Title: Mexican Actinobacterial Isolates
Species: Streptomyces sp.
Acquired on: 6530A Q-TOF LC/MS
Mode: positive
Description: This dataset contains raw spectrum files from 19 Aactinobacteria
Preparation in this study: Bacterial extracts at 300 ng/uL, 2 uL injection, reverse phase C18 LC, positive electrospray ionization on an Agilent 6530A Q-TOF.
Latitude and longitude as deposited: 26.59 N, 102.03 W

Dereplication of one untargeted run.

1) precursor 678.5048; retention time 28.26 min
Strong [50-100%]:
57.0730 69.0708 [C5H9+] 83.0843 [C6H11+] 95.0830 268.2675 537.4818
Medium [15-50%]:
71.0873 [C5H11+] 97.1013 [C7H13+] 109.1009 [C8H13+] 123.1149 [C9H15+] 137.1310 [C10H17+] 536.4671 [C33H62NO4+]
Weak [0-15%]:
85.0983 151.1465 [C11H19+]
ID: Fragments are those of a phosphatidylethanolamine. Mass fits PE 31:0, C36H72NO8P, as [M+H]+.

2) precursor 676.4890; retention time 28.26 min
Strong [50-100%]:
57.0712 [C4H9+] 71.0835 [C5H11+] 81.0694 [C6H9+] 83.0841 [C6H11+] 97.1020 [C7H13+] 109.0991 [C8H13+] 177.1574 535.4703 [C34H63O4+]
Medium [15-50%]:
69.0681 [C5H9+] 98.9869 111.1158 [C8H15+] 131.0870 [C10H11+] 268.2675 348.0999
ID: [M+H]+ of PE 31:1, C36H70NO8P (rule-based lipid annotation). Sum composition; the individual chains are not resolved.

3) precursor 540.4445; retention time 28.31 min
Strong [50-100%]:
57.0698 [C4H9+] 85.1015 [C6H13+]
Medium [15-50%]:
71.0858 [C5H11+] 73.0658 [C4H9O+] 89.0552 141.1570
Weak [0-15%]:
59.0488 [C3H7O+] 135.0972 208.0219
ID: Likely formula C28H58O8 ([M+NH4]+, ion C28H62NO8+). Likely class: Organooxygen compounds. Estimated probability 0.94.
Candidates for C28H58O8 [M+NH4]+, with the chance of each: CCCCCCCCCCCCCCOCCOCCOCCOCCOCCOCCOCCO: 13%; CCCCCCCCCCOCC(C)OCC(C)OCC(C)OCC(C)OCCOCCOCCO (in silico): 10%; CCCCCCCCCCCCOCC(C)OCC(C)OCCOCCOCCOCCOCCO: 7%; other: 70%

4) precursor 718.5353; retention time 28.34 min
Strong [50-100%]:
57.0701 [C4H9+] 69.0706 [C5H9+] 81.0692 [C6H9+] 95.0836 [C7H11+]
Medium [15-50%]:
83.0860 [C6H11+] 109.1030 121.1055 165.1619 [C12H21+] 282.2697 577.5171 [C37H69O4+]
Weak [0-15%]:
67.0564 85.0686 622.9020
ID: PE 34:1, C39H76NO8P, [M+H]+; phosphatidylethanolamine by its class-specific fragments.

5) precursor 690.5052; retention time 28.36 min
Strong [50-100%]:
57.0712 [C4H9+] 69.0712 [C5H9+] 71.0857 [C5H11+] 83.0854 [C6H11+] 95.0867 [C7H11+] 109.1013 [C8H13+]
Medium [15-50%]:
55.0528 [C4H7+] 81.0675 85.0992 [C6H13+] 91.0544 [C7H7+] 133.0804 163.1424 219.2092 [C16H27+] 549.4769
ID: The ion is C37H73NO8P+. Likely class: Glycerophospholipids. Estimated probability 1.00.

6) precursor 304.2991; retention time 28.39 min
Strong [50-100%]:
58.0640 [C3H8N+] 91.0533 [C7H7+] 212.2392 [C14H30N+ (loss of C7H8)] 304.3001 [C21H38N+ precursor]
Weak [0-15%]:
71.0834 212.9630
ID: Benzododecinium, CCCCCCCCCCCC[N+](C)(C)Cc1ccccc1 or a close isomer (C21H38N, [M]+). Likely class: Benzene and substituted derivatives. Estimated probability 0.96.
Candidates for C21H38N [M]+, with the chance of each: Benzododecinium, CCCCCCCCCCCC[N+](C)(C)Cc1ccccc1: 96%; other: 4%

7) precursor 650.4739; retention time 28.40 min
Strong [50-100%]:
57.0658 67.0575 95.0857 [C7H11+] 109.0988 305.2987 509.4538 [C32H61O4+]
Medium [15-50%]:
69.0716 [C5H9+] 71.0853 [C5H11+] 85.0992 [C6H13+] 89.0576 97.0956 211.2048 [C14H27O+]
Weak [0-15%]:
71.9127 83.0841 [C6H11+]
ID: Level 3: PE 29:0 | C34H68NO8P | [M+H]+.

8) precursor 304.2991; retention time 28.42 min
Strong [50-100%]:
58.0663 [C3H8N+] 91.0538 [C7H7+] 212.2329 304.2962 [C21H38N+ precursor]
Weak [0-15%]:
65.0381 [C5H5+] 213.2397
ID: Benzododecinium, CCCCCCCCCCCC[N+](C)(C)Cc1ccccc1 or a close isomer (C21H38N, [M]+). Estimated probability 0.96.
Candidates for C21H38N [M]+, with the chance of each: Benzododecinium, CCCCCCCCCCCC[N+](C)(C)Cc1ccccc1: 96%; other: 4%

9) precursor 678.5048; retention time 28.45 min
Strong [50-100%]:
57.0704 [C4H9+] 69.0694 [C5H9+] 71.0841 [C5H11+] 81.0709 [C6H9+] 95.0865 [C7H11+] 537.4817
Medium [15-50%]:
55.0518 67.0564 85.0981 97.1031 109.0987 125.1285 268.2684 314.2715 [C18H36NO3+]
ID: Level 3: PE 31:0 | C36H72NO8P | [M+H]+.

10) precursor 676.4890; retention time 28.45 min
Strong [50-100%]:
57.0719 69.0690 [C5H9+] 83.0847 [C6H11+] 95.0867 [C7H11+] 109.1042 111.1149 [C8H15+] 535.4722 [C34H63O4+]
Medium [15-50%]:
85.0999 [C6H13+] 97.1029 [C7H13+] 107.0894 121.0993 [C9H13+] 123.1201 137.1343 280.2549
ID: Level 3: PE 31:1 | C36H70NO8P | [M+H]+.

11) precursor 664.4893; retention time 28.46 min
Strong [50-100%]:
71.0852 [C5H11+] 81.0675 83.0853 [C6H11+] 97.0998 [C7H13+]
Medium [15-50%]:
55.0530 [C4H7+] 57.0700 [C4H9+] 67.0551 [C5H7+] 85.1009 [C6H13+] 95.0844 [C7H11+] 109.1037 207.2067 268.2591 299.2638 523.4720 [C33H63O4+]
ID: [M+H]+ of PE 30:0, C35H70NO8P (rule-based lipid annotation).

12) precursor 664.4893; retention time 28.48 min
Strong [50-100%]:
57.0711 [C4H9+] 69.0684 [C5H9+] 71.0847 [C5H11+] 83.0863 [C6H11+] 85.1013 [C6H13+] 95.0843 [C7H11+]
Medium [15-50%]:
81.0692 [C6H9+] 97.0983 109.1021 [C8H13+] 123.1136 268.2646 [C17H34NO+] 299.2498 523.4781
Weak [0-15%]:
67.0540 [C5H7+]
ID: Lipid PE 30:0 (C35H70NO8P, [M+H]+); chains and positions are not fixed. Estimated probability 0.94.

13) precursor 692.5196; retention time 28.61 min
Strong [50-100%]:
57.0703 [C4H9+] 69.0707 [C5H9+] 95.0860 [C7H11+]
Medium [15-50%]:
67.0538 [C5H7+] 71.0837 [C5H11+] 85.1007 [C6H13+] 109.0992 [C8H13+] 482.3973 [C25H57NO5P+]
Weak [0-15%]:
55.0574 81.0692 [C6H9+] 83.0853 [C6H11+] 97.1016 [C7H13+] 221.2207 551.4944
ID: Likely formula C37H74NO8P ([M+H]+, ion C37H75NO8P+). Likely class: Glycerophospholipids. Estimated probability 0.95.

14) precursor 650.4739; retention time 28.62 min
Strong [50-100%]:
57.0693 [C4H9+] 95.0838 [C7H11+]
Medium [15-50%]:
67.0483 71.0844 [C5H11+] 81.0717 83.0861 [C6H11+] 85.1020 [C6H13+] 97.0999 [C7H13+] 109.1035 111.1180 [C8H15+] 113.1292 123.1113 207.2116 [C15H27+] 404.2492
ID: The ion is C34H69NO8P+. Estimated probability 0.96.

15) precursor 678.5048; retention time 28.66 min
Strong [50-100%]:
57.0689 [C4H9+] 71.0850 [C5H11+] 85.1010 [C6H13+] 95.0840 [C7H11+] 123.1176 [C9H15+] 537.4755
Medium [15-50%]:
55.0530 [C4H7+] 67.0554 [C5H7+] 69.0703 [C5H9+] 81.0688 [C6H9+] 83.0839 [C6H11+] 109.1006 [C8H13+] 110.0940 268.2651 [C17H34NO+]
ID: The ion is C36H73NO8P+. Estimated probability 0.94.

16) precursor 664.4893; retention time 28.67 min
Strong [50-100%]:
57.0714 [C4H9+] 99.1151 [C7H15+] 523.4689 [C33H63O4+]
Medium [15-50%]:
55.0530 [C4H7+] 67.0548 [C5H7+] 81.0682 [C6H9+] 83.0824 85.1004 [C6H13+] 95.0848 [C7H11+] 97.1013 [C7H13+] 109.1013 [C8H13+] 254.2474 [C16H32NO+] 285.2335
Weak [0-15%]:
87.0806 [C5H11O+]
ID: PE 30:0, C35H70NO8P, [M+H]+; phosphatidylethanolamine by its class-specific fragments.

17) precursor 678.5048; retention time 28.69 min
Strong [50-100%]:
57.0695 [C4H9+]
Medium [15-50%]:
69.0691 [C5H9+] 71.0862 [C5H11+] 81.0696 [C6H9+] 83.0856 [C6H11+] 95.0860 [C7H11+] 97.0990 109.0986 537.4847 [C34H65O4+]
Weak [0-15%]:
67.0537 [C5H7+] 85.1013 [C6H13+] 99.1143 125.1285 268.2600 [C17H34NO+]
ID: The ion is C36H73NO8P+. Estimated probability 1.00.

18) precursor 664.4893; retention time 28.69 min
Strong [50-100%]:
57.0685 [C4H9+] 81.0705 [C6H9+] 85.1014 [C6H13+] 123.1167 [C9H15+] 523.4663
Medium [15-50%]:
67.0542 [C5H7+] 69.0749 71.0824 83.0848 [C6H11+] 95.0858 [C7H11+] 97.0989 109.1022 [C8H13+] 137.1310 [C10H17+] 268.2582
ID: Fragments are those of a phosphatidylethanolamine. Mass fits PE 30:0, C35H70NO8P, as [M+H]+.

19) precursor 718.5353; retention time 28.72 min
Strong [50-100%]:
81.0705 [C6H9+] 577.5175 [C37H69O4+]
Medium [15-50%]:
64.8838 69.0711 [C5H9+] 71.0866 [C5H11+] 85.0982 93.0724 95.0862 [C7H11+] 97.0990 123.1124 135.1127 137.1281 184.0755 [C12H10NO+] 205.1916
ID: The ion is C39H77NO8P+. Estimated probability 0.96.

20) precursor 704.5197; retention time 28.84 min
Strong [50-100%]:
57.0699 [C4H9+] 69.0710 [C5H9+] 83.0834 95.0820 563.4976
Medium [15-50%]:
55.0548 [C4H7+] 81.0686 [C6H9+] 82.0686 97.1007 [C7H13+] 111.1162 [C8H15+] 123.1158 [C9H15+] 137.1263 294.2692 313.7265
ID: Fragments are those of a phosphatidylethanolamine. Mass fits PE 33:1, C38H74NO8P, as [M+H]+.
